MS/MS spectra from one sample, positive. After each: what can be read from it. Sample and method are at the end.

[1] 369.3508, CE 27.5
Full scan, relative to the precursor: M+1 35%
369.3523 = 100 <C27H45+ (precursor)>
259.2438 = 11 <C19H31+>
243.2109 = 8 <C18H27+>
229.1939 = 7 <C17H25+>
189.1632 = 9 <C14H21+>
177.1646 = 8 <C13H21+>
175.1486 = 12 <C13H19+>
161.1334 = 20 <C12H17+>
159.2058 = 7
149.1335 = 20 <C11H17+>
147.1174 = 31 <C11H15+>
135.1173 = 15 <C10H15+>
121.1015 = 8 <C9H13+>
109.1015 = 25 <C8H13+>
95.0860 = 16 <C7H11+>
81.9918 = 7
81.0701 = 10 <C6H9+>
-> Composition C27H45+; not identified further. Class: Steroids and steroid derivatives. Estimated probability 1.00. Retention 19.8 min.

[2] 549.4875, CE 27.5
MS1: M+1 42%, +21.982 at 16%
549.4883 = 95 <C35H65O4+ (precursor)>
304.0479 = 25
297.2882 = 25
295.0809 = 25
170.9310 = 22
149.1327 = 24 <C11H17+>
139.1689 = 21
135.1176 = 34 <C10H15+>
123.1177 = 32 <C9H15+>
121.1017 = 28 <C9H13+>
111.1177 = 29 <C8H15+>
109.1019 = 62 <C8H13+>
97.1018 = 38 <C7H13+>
95.0863 = 100 <C7H11+>
93.0373 = 51
91.9529 = 66
85.1017 = 43 <C6H13+>
83.0861 = 84 <C6H11+>
81.0705 = 64 <C6H9+>
71.0860 = 87 <C5H11+>
69.0704 = 69 <C5H9+>
67.0547 = 37 <C5H7+>
57.0704 = 49 <C4H9+>
55.0551 = 27 <C4H7+>
-> Ion C35H65O4+, likely [M+H-H2O]+ of C35H66O5; structure open. Class: Glycerolipids. Estimated probability 0.93. Retention 19.9 min.

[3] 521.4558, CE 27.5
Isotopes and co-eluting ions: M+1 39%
521.4576 = 83 <C33H61O4+ (precursor)>
282.1841 = 20
183.1757 = 31 <C12H23O+>
135.1174 = 25 <C10H15+>
123.1172 = 22 <C9H15+>
121.1013 = 39 <C9H13+>
109.1015 = 72 <C8H13+>
97.1014 = 33 <C7H13+>
95.0858 = 100 <C7H11+>
93.0374 = 33
91.9511 = 63
85.1018 = 27 <C6H13+>
83.0859 = 50 <C6H11+>
81.0702 = 84 <C6H9+>
71.0859 = 65 <C5H11+>
69.0702 = 54 <C5H9+>
67.0546 = 33 <C5H7+>
57.0703 = 66 <C4H9+>
-> Ion C33H61O4+, likely [M+H-H2O]+ of C33H62O5; structure open. Class: Glycerolipids. Estimated probability 0.96. Retention 20.0 min.

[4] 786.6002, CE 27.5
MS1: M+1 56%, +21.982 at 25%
753.4257 = 5
700.9612 = 4
610.1970 = 4
504.5115 = 7 <C34H66NO+>
462.0644 = 4
372.3531 = 5
356.3274 = 5
346.9276 = 4
184.0740 = 100 <C5H15NO4P+>
91.9524 = 14
86.9559 = 3
86.0967 = 4 <C5H12N+>
-> Level 3: PC 36:2 | C44H84NO8P | [M+H]+. Retention 20.1 min.

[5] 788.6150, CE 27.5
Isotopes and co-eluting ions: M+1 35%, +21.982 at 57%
756.6274 = 5
280.7335 = 5
239.0353 = 4
184.0739 = 100 <C5H15NO4P+>
152.8175 = 4
91.9556 = 5
91.9503 = 18
66.0652 = 4
65.0573 = 4
-> Level 3: PC 36:1 | C44H86NO8P | [M+H]+. Retention 20.1 min.

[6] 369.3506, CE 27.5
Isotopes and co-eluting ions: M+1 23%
369.3525 = 100 <C27H45+ (precursor)>
287.2736 = 6 <C21H35+ loss of C6H10>
273.2604 = 4 <C20H33+ loss of C7H12>
259.2431 = 13 <C19H31+>
257.2276 = 9 <C19H29+>
243.2114 = 9 <C18H27+>
233.2270 = 7 <C17H29+>
217.1955 = 4 <C16H25+>
215.1805 = 5 <C16H23+>
203.1799 = 4 <C15H23+>
201.1642 = 4 <C15H21+>
189.1642 = 9 <C14H21+>
175.1492 = 12 <C13H19+>
163.1486 = 5 <C12H19+>
161.1332 = 30 <C12H17+>
149.1335 = 10 <C11H17+>
147.1171 = 33 <C11H15+>
137.1334 = 4 <C10H17+>
135.1173 = 17 <C10H15+>
133.1019 = 5 <C10H13+>
123.1174 = 8 <C9H15+>
121.1020 = 7 <C9H13+>
117.1246 = 3
111.1172 = 4 <C8H15+>
109.1017 = 14 <C8H13+>
107.0858 = 6 <C8H11+>
105.0706 = 4 <C8H9+>
97.1012 = 5 <C7H13+>
95.0859 = 15 <C7H11+>
91.9533 = 15
83.0857 = 9 <C6H11+>
81.0703 = 9 <C6H9+>
71.0859 = 5 <C5H11+>
69.0703 = 4 <C5H9+>
67.0543 = 3 <C5H7+>
57.0704 = 8 <C4H9+>
-> Composition C27H45+; not identified further. Class: Steroids and steroid derivatives. Estimated probability 1.00. Retention 20.1 min.

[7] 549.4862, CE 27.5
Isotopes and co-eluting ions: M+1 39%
549.4882 = 81 <C35H65O4+ (precursor)>
461.0394 = 4
265.2532 = 9 <C18H33O+>
263.0935 = 4
247.2441 = 6 <C18H31+>
239.2384 = 5 <C16H31O+>
237.2217 = 5 <C16H29O+>
234.2558 = 4
211.2062 = 20 <C14H27O+>
163.1483 = 7 <C12H19+>
151.1484 = 4 <C11H19+>
149.1331 = 12 <C11H17+>
137.1335 = 14 <C10H17+>
135.1173 = 31 <C10H15+>
125.1332 = 6 <C9H17+>
123.1173 = 27 <C9H15+>
121.1014 = 31 <C9H13+>
111.1176 = 22 <C8H15+>
111.0809 = 4 <C7H11O+>
109.1016 = 64 <C8H13+>
107.0858 = 12 <C8H11+>
97.1016 = 45 <C7H13+>
95.0859 = 100 <C7H11+>
93.0702 = 13 <C7H9+>
91.9527 = 32
91.9467 = 8
85.1014 = 51 <C6H13+>
83.0858 = 57 <C6H11+>
81.0702 = 69 <C6H9+>
79.0545 = 6 <C6H7+>
71.0858 = 57 <C5H11+>
69.0702 = 53 <C5H9+>
67.0546 = 33 <C5H7+>
61.0537 = 4
57.0704 = 74 <C4H9+>
55.0547 = 14 <C4H7+>
-> Ion C35H65O4+, likely [M+H-H2O]+ of C35H66O5; structure open. Class: Glycerolipids. Estimated probability 0.96. Retention 20.3 min.

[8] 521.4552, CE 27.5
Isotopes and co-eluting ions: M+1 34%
521.4565 = 69 <C33H61O4+ (precursor)>
350.7639 = 7
265.2527 = 11 <C18H33O+>
183.1752 = 30 <C12H23O+>
165.1641 = 10 <C12H21+>
151.1494 = 8 <C11H19+>
149.1335 = 9 <C11H17+>
135.1171 = 36 <C10H15+>
130.0358 = 6
123.1173 = 22 <C9H15+>
121.1015 = 41 <C9H13+>
111.1172 = 16 <C8H15+>
109.1016 = 62 <C8H13+>
107.0857 = 11 <C8H11+>
99.1389 = 6
97.1017 = 37 <C7H13+>
97.0651 = 6 <C6H9O+>
95.0858 = 100 <C7H11+>
93.0703 = 16 <C7H9+>
91.9546 = 8
91.9489 = 8
85.1013 = 37 <C6H13+>
83.0858 = 60 <C6H11+>
81.0701 = 62 <C6H9+>
71.0858 = 50 <C5H11+>
69.0701 = 41 <C5H9+>
67.0547 = 32 <C5H7+>
57.0704 = 79 <C4H9+>
55.0547 = 14 <C4H7+>
-> Ion C33H61O4+, likely [M+H-H2O]+ of C33H62O5; structure open. Class: Glycerolipids. Estimated probability 0.97. Retention 20.4 min.

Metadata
Organism or sample type: Mus musculus
Acquired on: Thermo Q Exactive Orbitrap
Treatment: dimethyl fumarate
Medium: linoleic acid-enriched diet
Material: blood plasma
Sample metadata: sample source: Plasma; diet: LA; chromatography: Reversed phase; Thermo Acclaim C30 (150 x 2.1mm,3um)
Project: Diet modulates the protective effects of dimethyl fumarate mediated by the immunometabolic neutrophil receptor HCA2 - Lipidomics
